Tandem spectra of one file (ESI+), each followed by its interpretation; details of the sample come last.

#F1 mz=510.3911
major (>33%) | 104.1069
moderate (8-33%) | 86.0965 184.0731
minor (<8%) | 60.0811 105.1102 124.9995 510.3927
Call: Lipid LPC O-18:0 (C26H56NO6P, [M+H]+), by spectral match. Branching and the place of the chain on the backbone are not determined. Class: ether lysophosphatidylcholine. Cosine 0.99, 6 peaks. RT = 421 s.
Peaks: 60.0811: C3H10N+; 86.0965: C5H12N+; 104.1069: C5H14NO+; 124.9995: C2H6O4P+; 184.0731: C5H15NO4P+; 510.3927: C26H57NO6P+ (precursor)

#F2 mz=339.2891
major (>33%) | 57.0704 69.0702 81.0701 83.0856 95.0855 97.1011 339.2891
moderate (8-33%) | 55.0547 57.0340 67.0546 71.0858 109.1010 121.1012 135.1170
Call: Composition C21H39O3+; not identified further. Likely class: Glycerolipids. RT = 463 s.
Peaks: 55.0547: C4H7+; 57.0340: C3H5O+; 57.0704: C4H9+; 67.0546: C5H7+; 69.0702: C5H9+; 71.0858: C5H11+; 81.0701: C6H9+; 83.0856: C6H11+; 95.0855: C7H11+; 97.1011: C7H13+; 109.1010: C8H13+; 121.1012: C9H13+; 135.1170: C10H15+; 339.2891: C21H39O3+ (precursor)

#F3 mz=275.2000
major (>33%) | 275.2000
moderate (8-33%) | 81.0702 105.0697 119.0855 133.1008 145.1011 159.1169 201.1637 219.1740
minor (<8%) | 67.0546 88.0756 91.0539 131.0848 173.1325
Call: Composition C18H27O2+; not identified further. RT = 426 s.
Structure candidates for C18H26O2 [M+H]+, most likely first: [(E,6S)-2-methyl-6-(4-methylphenyl)hept-2-enyl] propanoate, CCC(=O)OCC(C)=CCCC(C)c1ccc(C)cc1 14%; something else 86%
Peaks: 67.0546: C5H7+; 81.0702: C6H9+ (loss of C12H18O2); 91.0539: C7H7+ (loss of C11H20O2); 105.0697: C8H9+ (loss of C10H18O2); 119.0855: C9H11+ (loss of C9H16O2); 131.0848: C10H11+ (loss of C8H16O2); 133.1008: C10H13+ (loss of C8H14O2); 145.1011: C11H13+ (loss of C7H14O2); 159.1169: C12H15+ (loss of C6H12O2); 173.1325: C13H17+ (loss of C5H10O2); 201.1637: C15H21+ (loss of C3H6O2); 219.1740: C15H23O+ (loss of C3H4O); 275.2000: C18H27O2+ (precursor)

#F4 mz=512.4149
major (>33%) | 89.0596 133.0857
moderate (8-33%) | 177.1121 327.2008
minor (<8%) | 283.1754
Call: Likely formula C26H54O8 ([M+NH4]+, ion C26H58NO8+). Likely class: Organooxygen compounds. RT = 417 s.
Structure candidates for C26H54O8 [M+NH4]+, most likely first: Dodecylheptaglycol, CCCCCCCCCCCCOCCOCCOCCOCCOCCOCCOCCO 30%; CCCCCCCCCCC(C)OCCOCCOCCOCCOCCOCCOCCO (in silico) 5%; something else 65%
Peaks: 89.0596: C4H9O2+; 133.0857: C6H13O3+; 177.1121: C8H17O4+; 327.2008: C14H31O8+ (loss of C12H27N)

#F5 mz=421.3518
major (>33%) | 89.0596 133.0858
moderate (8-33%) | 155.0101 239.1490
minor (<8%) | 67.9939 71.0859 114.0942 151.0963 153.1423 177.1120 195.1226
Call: Likely formula C23H48O6 ([M+H]+, ion C23H49O6+). Likely class: Organooxygen compounds. RT = 442 s.
Structure candidates for C23H48O6 [M+H]+, most likely first: 2-[2-[2-[2-(2-tridecoxyethoxy)ethoxy]ethoxy]ethoxy]ethanol, CCCCCCCCCCCCCOCCOCCOCCOCCOCCO 16%; CCCCCCCCCCCC(C)OCCOCCOCCOCCOCCO (in silico) 8%; something else 76%
Peaks: 151.0963: C6H15O4+; 195.1226: C8H19O5+; 239.1490: C10H23O6+ (loss of C13H26)

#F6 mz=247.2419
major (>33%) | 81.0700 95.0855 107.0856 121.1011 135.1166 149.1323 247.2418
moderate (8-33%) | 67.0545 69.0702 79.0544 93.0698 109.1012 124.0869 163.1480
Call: Composition C18H31+; not identified further. RT = 464 s.
Peaks: 67.0545: C5H7+ (loss of C13H24); 69.0702: C5H9+ (loss of C13H22); 79.0544: C6H7+ (loss of C12H24); 81.0700: C6H9+ (loss of C12H22); 93.0698: C7H9+ (loss of C11H22); 95.0855: C7H11+ (loss of C11H20); 107.0856: C8H11+ (loss of C10H20); 109.1012: C8H13+ (loss of C10H18); 121.1011: C9H13+ (loss of C9H18); 135.1166: C10H15+ (loss of C8H16); 149.1323: C11H17+ (loss of C7H14); 163.1480: C12H19+ (loss of C6H12); 247.2418: C18H31+ (precursor)

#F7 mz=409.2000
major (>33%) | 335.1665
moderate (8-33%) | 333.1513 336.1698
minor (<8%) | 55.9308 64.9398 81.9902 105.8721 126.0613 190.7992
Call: Unassigned. RT = 439 s

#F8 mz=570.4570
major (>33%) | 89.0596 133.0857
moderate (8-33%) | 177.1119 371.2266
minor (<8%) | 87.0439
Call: Likely formula C29H60O9 ([M+NH4]+, ion C29H64NO9+). Likely class: Organooxygen compounds. RT = 439 s.
Structure candidates for C29H60O9 [M+NH4]+, most likely first: CCCCCCCCCCCC(C)OCCOCCOCCOCCOCCOCCOCCOCCO 26%; CCCCCCCCCCCCCOCCOCCOCCOCCOCCOCCOCCOCCO 14%; CCCCCCCCCCC(CC)OCCOCCOCCOCCOCCOCCOCCOCCO (in silico) 4%; CCCCCCC(CCCCCC)OCCOCCOCCOCCOCCOCCOCCOCCO (in silico) 3%; something else 53%
Peaks: 89.0596: C4H9O2+; 133.0857: C6H13O3+; 177.1119: C8H17O4+; 371.2266: C16H35O9+ (loss of C13H29N)

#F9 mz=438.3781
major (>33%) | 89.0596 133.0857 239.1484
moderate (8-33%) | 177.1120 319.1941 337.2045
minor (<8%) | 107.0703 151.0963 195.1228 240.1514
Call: Likely formula C23H48O6 ([M+NH4]+, ion C23H52NO6+). Likely class: Organooxygen compounds. RT = 441 s.
Structure candidates for C23H48O6 [M+NH4]+, most likely first: 2-[2-[2-[2-(2-tridecoxyethoxy)ethoxy]ethoxy]ethoxy]ethanol, CCCCCCCCCCCCCOCCOCCOCCOCCOCCO 14%; CCCCCCCCCCCC(C)OCCOCCOCCOCCOCCO (in silico) 9%; CCCCCCCC(CCCCC)OCCOCCOCCOCCOCCO 3%; something else 74%
Peaks: 151.0963: C6H15O4+; 239.1484: C10H23O6+ (loss of C13H29N)

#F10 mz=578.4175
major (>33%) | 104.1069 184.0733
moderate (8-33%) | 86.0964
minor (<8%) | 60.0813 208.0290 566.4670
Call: [M+H]+ of LPC 22:1, C30H60NO7P (rule-based lipid annotation). The chain is known only by its carbons and double bonds. RT = 454 s.
Peaks: 86.0964: C5H12N+; 104.1069: C5H14NO+; 184.0733: C5H15NO4P+

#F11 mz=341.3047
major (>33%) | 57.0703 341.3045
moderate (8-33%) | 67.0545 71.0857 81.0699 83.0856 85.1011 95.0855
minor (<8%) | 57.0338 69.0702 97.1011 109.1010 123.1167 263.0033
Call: Composition C21H41O3+; not identified further. Likely class: Glycerolipids. RT = 428 s.
Peaks: 57.0338: C3H5O+; 57.0703: C4H9+; 67.0545: C5H7+; 69.0702: C5H9+; 71.0857: C5H11+; 81.0699: C6H9+; 83.0856: C6H11+; 85.1011: C6H13+; 95.0855: C7H11+; 97.1011: C7H13+; 109.1010: C8H13+; 123.1167: C9H15+; 341.3045: C21H41O3+ (precursor)

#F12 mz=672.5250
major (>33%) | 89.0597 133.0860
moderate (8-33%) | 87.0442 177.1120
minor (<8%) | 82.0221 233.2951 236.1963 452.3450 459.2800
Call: Likely formula C34H70O11 ([M+NH4]+, ion C34H74NO11+). Likely class: Organooxygen compounds. RT = 458 s.
Structure candidates for C34H70O11 [M+NH4]+, most likely first: CCCCCCCCCCCCCCOCCOCCOCCOCCOCCOCCOCCOCCOCCOCCO 28%; CCCCCCCCCCCCC(C)OCCOCCOCCOCCOCCOCCOCCOCCOCCOCCO (in silico) 5%; something else 67%
Peaks: 87.0442: C4H7O2+; 89.0597: C4H9O2+; 133.0860: C6H13O3+; 177.1120: C8H17O4+; 459.2800: C20H43O11+

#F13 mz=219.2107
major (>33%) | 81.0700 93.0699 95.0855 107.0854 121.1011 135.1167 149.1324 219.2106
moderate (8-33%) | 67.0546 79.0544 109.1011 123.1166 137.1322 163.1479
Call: Composition C16H27+; not identified further. RT = 457 s.
Peaks: 67.0546: C5H7+ (loss of C11H20); 79.0544: C6H7+ (loss of C10H20); 81.0700: C6H9+ (loss of C10H18); 93.0699: C7H9+ (loss of C9H18); 95.0855: C7H11+ (loss of C9H16); 107.0854: C8H11+ (loss of C8H16); 109.1011: C8H13+ (loss of C8H14); 121.1011: C9H13+ (loss of C7H14); 123.1166: C9H15+ (loss of C7H12); 135.1167: C10H15+ (loss of C6H12); 137.1322: C10H17+ (loss of C6H10); 149.1324: C11H17+ (loss of C5H10); 163.1479: C12H19+ (loss of C4H8); 219.2106: C16H27+ (precursor)

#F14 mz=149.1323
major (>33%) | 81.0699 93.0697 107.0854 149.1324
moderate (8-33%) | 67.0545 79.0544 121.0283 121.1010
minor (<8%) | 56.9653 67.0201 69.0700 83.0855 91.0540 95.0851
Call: Composition C11H17+; not identified further. RT = 442 s.
Peaks: 67.0545: C5H7+ (loss of C6H10); 69.0700: C5H9+ (loss of C6H8); 79.0544: C6H7+ (loss of C5H10); 81.0699: C6H9+ (loss of C5H8); 83.0855: C6H11+ (loss of C5H6); 91.0540: C7H7+ (loss of C4H10); 93.0697: C7H9+ (loss of C4H8); 95.0851: C7H11+ (loss of C4H6); 107.0854: C8H11+ (loss of C3H6); 121.1010: C9H13+ (loss of C2H4); 149.1324: C11H17+ (precursor)

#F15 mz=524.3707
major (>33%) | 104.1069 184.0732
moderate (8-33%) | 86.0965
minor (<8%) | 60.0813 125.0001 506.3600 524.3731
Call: Fragments are those of a lysophosphatidylcholine. Mass fits LPC 18:0, C26H54NO7P, as [M+H]+. RT = 451 s.
Peaks: 60.0813: C3H10N+; 86.0965: C5H12N+; 104.1069: C5H14NO+; 125.0001: C2H6O4P+; 184.0732: C5H15NO4P+; 524.3731: C26H55NO7P+ (precursor)

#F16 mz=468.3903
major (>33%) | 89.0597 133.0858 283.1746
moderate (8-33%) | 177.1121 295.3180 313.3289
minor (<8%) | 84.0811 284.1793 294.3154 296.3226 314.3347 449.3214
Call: Likely formula C24H50O7 ([M+NH4]+, ion C24H54NO7+). Likely class: Organooxygen compounds. RT = 418 s.
Structure candidates for C24H50O7 [M+NH4]+, most likely first: Hexaethylene glycol monododecyl ether, CCCCCCCCCCCCOCCOCCOCCOCCOCCOCCO 15%; CCCCCCCCCCC(C)OCCOCCOCCOCCOCCOCCO (in silico) 5%; CCCCCCCC(CCCC)OCCOCCOCCOCCOCCOCCO 4%; something else 76%
Peaks: 283.1746: C12H27O7+ (loss of C12H27N)

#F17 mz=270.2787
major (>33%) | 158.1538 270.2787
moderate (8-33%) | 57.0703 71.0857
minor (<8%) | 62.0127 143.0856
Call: Likely formula C17H35NO ([M+H]+, ion C17H36NO+). RT = 469 s.
Structure candidates for C17H35NO [M+H]+, most likely first: N,N-bis(2-ethylhexyl)formamide, CCCCC(CC)CN(C=O)CC(CC)CCCC 28%; N,N-dioctylformamide, CCCCCCCCN(C=O)CCCCCCCC 6%; N-octylnonanamide, CCCCCCCCNC(=O)CCCCCCCC 4%; something else 62%
Peaks: 57.0703: C4H9+; 71.0857: C5H11+ (loss of C12H25NO); 158.1538: C9H20NO+ (loss of C8H16); 270.2787: C17H36NO+ (precursor)

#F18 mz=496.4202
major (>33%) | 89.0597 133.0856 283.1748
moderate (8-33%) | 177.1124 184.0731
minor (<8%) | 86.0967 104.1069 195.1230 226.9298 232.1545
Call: Likely formula C26H54O7 ([M+NH4]+, ion C26H58NO7+). Likely class: Organooxygen compounds. RT = 462 s.
Structure candidates for C26H54O7 [M+NH4]+, most likely first: 3,6,9,12,15,18-Hexaoxadotriacontan-1-ol, CCCCCCCCCCCCCCOCCOCCOCCOCCOCCOCCO 30%; CCCCCCCCCCCCC(C)OCCOCCOCCOCCOCCOCCO (in silico) 7%; something else 63%
Peaks: 283.1748: C12H27O7+

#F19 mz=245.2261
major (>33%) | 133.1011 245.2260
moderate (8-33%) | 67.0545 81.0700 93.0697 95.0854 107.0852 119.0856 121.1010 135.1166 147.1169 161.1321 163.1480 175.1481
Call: Composition C18H29+; not identified further. RT = 435 s.
Peaks: 67.0545: C5H7+ (loss of C13H22); 81.0700: C6H9+ (loss of C12H20); 93.0697: C7H9+ (loss of C11H20); 95.0854: C7H11+ (loss of C11H18); 107.0852: C8H11+ (loss of C10H18); 119.0856: C9H11+ (loss of C9H18); 121.1010: C9H13+ (loss of C9H16); 133.1011: C10H13+ (loss of C8H16); 135.1166: C10H15+ (loss of C8H14); 147.1169: C11H15+ (loss of C7H14); 161.1321: C12H17+ (loss of C6H12); 163.1480: C12H19+ (loss of C6H10); 175.1481: C13H19+ (loss of C5H10); 245.2260: C18H29+ (precursor)

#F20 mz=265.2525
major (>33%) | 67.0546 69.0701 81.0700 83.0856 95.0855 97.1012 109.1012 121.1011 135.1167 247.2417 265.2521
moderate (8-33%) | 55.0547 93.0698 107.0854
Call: Composition C18H33O+; not identified further. Likely class: Fatty Acyls. RT = 464 s.
Peaks: 55.0547: C4H7+; 67.0546: C5H7+ (loss of C13H26O); 69.0701: C5H9+ (loss of C13H24O); 81.0700: C6H9+ (loss of C12H24O); 83.0856: C6H11+ (loss of C12H22O); 93.0698: C7H9+ (loss of C11H24O); 95.0855: C7H11+ (loss of C11H22O); 97.1012: C7H13+ (loss of C11H20O); 107.0854: C8H11+ (loss of C10H22O); 109.1012: C8H13+ (loss of C10H20O); 121.1011: C9H13+ (loss of C9H20O); 135.1167: C10H15+ (loss of C8H18O); 247.2417: C18H31+ (loss of H2O); 265.2521: C18H33O+ (precursor)

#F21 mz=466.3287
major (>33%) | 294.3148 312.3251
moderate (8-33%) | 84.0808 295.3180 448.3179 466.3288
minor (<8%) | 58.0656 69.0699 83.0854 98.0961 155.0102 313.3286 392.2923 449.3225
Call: Likely formula C23H48NO6P ([M+H]+, ion C23H49NO6P+). Likely class: Glycerophospholipids. RT = 418 s.
Peaks: 84.0808: C5H10N+; 155.0102: C3H8O5P+; 294.3148: C20H40N+ (loss of C3H9O6P); 312.3251: C20H42NO+ (loss of C3H7O5P); 392.2923: C20H43NO4P+ (loss of C3H6O2); 448.3179: C23H47NO5P+ (loss of H2O); 466.3288: C23H49NO6P+ (precursor)

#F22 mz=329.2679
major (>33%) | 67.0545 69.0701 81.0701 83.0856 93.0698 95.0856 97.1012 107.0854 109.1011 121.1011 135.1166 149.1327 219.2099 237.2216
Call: Lipid MG 16:1 (C19H36O4, [M+H]+); chains and positions are not fixed. RT = 424 s.
Peaks: 67.0545: C5H7+; 69.0701: C5H9+; 81.0701: C6H9+; 83.0856: C6H11+; 93.0698: C7H9+; 95.0856: C7H11+; 97.1012: C7H13+; 107.0854: C8H11+; 109.1011: C8H13+; 121.1011: C9H13+; 135.1166: C10H15+ (loss of C9H22O4); 149.1327: C11H17+ (loss of C8H20O4); 219.2099: C16H27+ (loss of C3H10O4); 237.2216: C16H29O+ (loss of C3H8O3)

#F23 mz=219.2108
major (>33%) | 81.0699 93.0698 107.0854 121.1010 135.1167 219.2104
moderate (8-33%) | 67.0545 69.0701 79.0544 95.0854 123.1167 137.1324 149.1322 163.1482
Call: Composition C16H27+; not identified further. RT = 423 s.
Peaks: 67.0545: C5H7+ (loss of C11H20); 69.0701: C5H9+ (loss of C11H18); 79.0544: C6H7+ (loss of C10H20); 81.0699: C6H9+ (loss of C10H18); 93.0698: C7H9+ (loss of C9H18); 95.0854: C7H11+ (loss of C9H16); 107.0854: C8H11+ (loss of C8H16); 121.1010: C9H13+ (loss of C7H14); 123.1167: C9H15+ (loss of C7H12); 135.1167: C10H15+ (loss of C6H12); 137.1324: C10H17+ (loss of C6H10); 149.1322: C11H17+ (loss of C5H10); 163.1482: C12H19+ (loss of C4H8); 219.2104: C16H27+ (precursor)

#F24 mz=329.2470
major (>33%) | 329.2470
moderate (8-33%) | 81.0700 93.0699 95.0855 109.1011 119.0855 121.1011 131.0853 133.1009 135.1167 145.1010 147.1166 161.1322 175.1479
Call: Composition C22H33O2+; not identified further. Likely class: Fatty Acyls. RT = 461 s.
Peaks: 81.0700: C6H9+; 93.0699: C7H9+; 95.0855: C7H11+; 109.1011: C8H13+; 119.0855: C9H11+; 121.1011: C9H13+; 131.0853: C10H11+ (loss of C12H22O2); 133.1009: C10H13+ (loss of C12H20O2); 135.1167: C10H15+ (loss of C12H18O2); 145.1010: C11H13+ (loss of C11H20O2); 147.1166: C11H15+ (loss of C11H18O2); 161.1322: C12H17+ (loss of C10H16O2); 175.1479: C13H19+ (loss of C9H14O2); 329.2470: C22H33O2+ (precursor)

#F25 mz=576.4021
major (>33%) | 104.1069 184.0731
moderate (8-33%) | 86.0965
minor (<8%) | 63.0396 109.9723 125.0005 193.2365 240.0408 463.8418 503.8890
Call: Level 3: LPC 22:2 | C30H58NO7P | [M+H]+. The chain is known only by its carbons and double bonds. RT = 428 s.
Peaks: 86.0965: C5H12N+; 104.1069: C5H14NO+; 125.0005: C2H6O4P+; 184.0731: C5H15NO4P+; 240.0408: C10H11NO4P+

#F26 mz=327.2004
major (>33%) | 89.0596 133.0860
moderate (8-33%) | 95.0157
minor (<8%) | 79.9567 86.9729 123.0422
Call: [M+H]+ of C14H30O8: heptaethylene glycol, OCCOCCOCCOCCOCCOCCOCCO. Likely class: Organooxygen compounds. RT = 440 s.
Structure candidates for C14H30O8 [M+H]+, most likely first: heptaethylene glycol, OCCOCCOCCOCCOCCOCCOCCO 96%; something else 4%
Peaks: 89.0596: C4H9O2+ (*CCOCCO); 133.0860: C6H13O3+ (*CCOCCOCCO)

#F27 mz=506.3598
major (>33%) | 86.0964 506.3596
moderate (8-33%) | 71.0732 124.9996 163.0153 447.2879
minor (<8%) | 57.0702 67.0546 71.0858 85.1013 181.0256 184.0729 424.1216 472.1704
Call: Composition C26H53NO6P+; not identified further. Likely class: Glycerophospholipids. RT = 410 s.
Peaks: 57.0702: C4H9+; 71.0858: C5H11+; 86.0964: C5H12N+; 124.9996: C2H6O4P+; 163.0153: C5H8O4P+; 184.0729: C5H15NO4P+; 447.2879: C23H44O6P+ (loss of C3H9N); 506.3596: C26H53NO6P+ (precursor)

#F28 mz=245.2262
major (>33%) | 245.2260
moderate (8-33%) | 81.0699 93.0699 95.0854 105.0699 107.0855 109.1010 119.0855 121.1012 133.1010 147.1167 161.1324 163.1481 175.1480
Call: Composition C18H29+; not identified further. RT = 470 s.
Peaks: 81.0699: C6H9+ (loss of C12H20); 93.0699: C7H9+ (loss of C11H20); 95.0854: C7H11+ (loss of C11H18); 105.0699: C8H9+ (loss of C10H20); 107.0855: C8H11+ (loss of C10H18); 109.1010: C8H13+ (loss of C10H16); 119.0855: C9H11+ (loss of C9H18); 121.1012: C9H13+ (loss of C9H16); 133.1010: C10H13+ (loss of C8H16); 147.1167: C11H15+ (loss of C7H14); 161.1324: C12H17+ (loss of C6H12); 163.1481: C12H19+ (loss of C6H10); 175.1480: C13H19+ (loss of C5H10); 245.2260: C18H29+ (precursor)

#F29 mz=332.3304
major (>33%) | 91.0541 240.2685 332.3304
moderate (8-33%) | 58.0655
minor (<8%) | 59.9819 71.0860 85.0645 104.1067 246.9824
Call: Benzyl-dimethyl-tetradecylammonium, CCCCCCCCCCCCCC[N+](C)(C)Cc1ccccc1 or a close isomer (C23H42N, [M]+). Likely class: Benzene and substituted derivatives. RT = 408 s.
Structure candidates for C23H42N [M]+, most likely first: Benzyl-dimethyl-tetradecylammonium, CCCCCCCCCCCCCC[N+](C)(C)Cc1ccccc1 95%; something else 5%
Peaks: 58.0655: C3H8N+; 91.0541: C7H7+; 240.2685: C16H34N+ (loss of C7H8); 332.3304: C23H42N+ (precursor)

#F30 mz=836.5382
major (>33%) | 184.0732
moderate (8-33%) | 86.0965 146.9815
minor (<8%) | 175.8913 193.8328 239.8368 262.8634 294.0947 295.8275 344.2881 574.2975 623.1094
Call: Unknown. RT = 471 s

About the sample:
Species: Mus musculus
Mass spectrometer: Q Exactive
Method: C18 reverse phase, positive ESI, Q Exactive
Sex: female
Extract: methanol-water (1:1)
Material: uterine cervix
Study: ABX 3D Mouse Plates 17-21
Keywords: Antibiotics, mouse models
